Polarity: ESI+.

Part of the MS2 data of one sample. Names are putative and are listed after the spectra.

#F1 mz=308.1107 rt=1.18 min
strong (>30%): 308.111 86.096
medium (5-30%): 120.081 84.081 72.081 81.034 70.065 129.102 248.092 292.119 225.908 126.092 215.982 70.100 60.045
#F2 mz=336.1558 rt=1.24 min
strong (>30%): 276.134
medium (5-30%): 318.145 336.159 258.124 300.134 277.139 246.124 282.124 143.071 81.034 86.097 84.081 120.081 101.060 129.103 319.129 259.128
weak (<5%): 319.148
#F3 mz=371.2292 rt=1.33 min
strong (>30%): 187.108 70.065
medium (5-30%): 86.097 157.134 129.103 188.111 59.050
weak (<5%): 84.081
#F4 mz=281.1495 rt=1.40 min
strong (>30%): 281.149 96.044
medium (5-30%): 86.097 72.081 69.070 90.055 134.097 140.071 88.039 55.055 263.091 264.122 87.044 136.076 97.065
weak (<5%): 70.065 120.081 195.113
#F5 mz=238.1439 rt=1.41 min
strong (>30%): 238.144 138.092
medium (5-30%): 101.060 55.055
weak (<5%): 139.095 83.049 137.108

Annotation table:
F1 (308.1107): Ion formula C13H19NNaO6+; adduct and structure open. This ion alone may not settle the call.
Peak formulas, by exact mass: 308.111 = C13H19NNaO6+ precursor; 248.092 = C13H14NO4+ loss of H5NaO2; 126.092 = C7H12NO+ loss of C6H7NaO5; 120.081 = C8H10N+ loss of C5H9NaO6; 86.096 = C5H12N+; 84.081 = C5H10N+; 81.034 = C5H5O+; 72.081 = C4H10N+; 70.065 = C4H8N+; 60.045 = C2H6NO+
F2 (336.1558): Likely formula C16H21N3O5 ([M+H]+, ion C16H22N3O5+).
Peak formulas, by exact mass: 336.159 = C16H22N3O5+ precursor; 319.129 = C16H19N2O5+ loss of NH3; 318.145 = C16H20N3O4+ loss of H2O; 300.134 = C16H18N3O3+ loss of 2 H2O; 282.124 = C16H16N3O2+ loss of 3 H2O; 276.134 = C14H18N3O3+ loss of C2H4O2; 258.124 = C14H16N3O2+ loss of C2H6O3; 246.124 = C13H16N3O2+ loss of C3H6O3; 143.071 = C7H11O3+ loss of C9H11N3O2; 129.103 = C6H13N2O+; 120.081 = C8H10N+; 101.060 = C5H9O2+; 86.097 = C5H12N+; 84.081 = C5H10N+; 81.034 = C5H5O+
F3 (371.2292): Likely formula C17H30N4O5 ([M+H]+, ion C17H31N4O5+). Class: Polypeptides.
Peak formulas, by exact mass: 187.108 = C8H15N2O3+ loss of C9H16N2O2; 157.134 = C8H17N2O+; 129.103 = C6H13N2O+; 86.097 = C5H12N+; 84.081 = C5H10N+; 70.065 = C4H8N+; 59.050 = C3H7O+
F4 (281.1495): Ion formula C14H21N2O4+; adduct and structure open.
Peak formulas, by exact mass: 281.149 = C14H21N2O4+ precursor; 195.113 = C10H15N2O2+ loss of C4H6O2; 140.071 = C7H10NO2+ loss of C7H11NO2; 136.076 = C8H10NO+ loss of C6H11NO3; 134.097 = C9H12N+ loss of C5H9NO4; 120.081 = C8H10N+ loss of C6H11NO4; 97.065 = C6H9O+ loss of C8H12N2O3; 96.044 = C5H6NO+ loss of C9H15NO3; 90.055 = C3H8NO2+ loss of C11H13NO2; 88.039 = C3H6NO2+ loss of C11H15NO2; 87.044 = C4H7O2+ loss of C10H14N2O2; 86.097 = C5H12N+ loss of C9H9NO4; 72.081 = C4H10N+; 70.065 = C4H8N+; 69.070 = C5H9+; 55.055 = C4H7+
F5 (238.1439): Likely formula C13H19NO3 ([M+H]+, ion C13H20NO3+).
Peak formulas, by exact mass: 238.144 = C13H20NO3+ precursor; 138.092 = C8H12NO+ loss of C5H8O2; 101.060 = C5H9O2+ loss of C8H11NO; 83.049 = C5H7O+ loss of C8H13NO2; 55.055 = C4H7+ loss of C9H13NO3
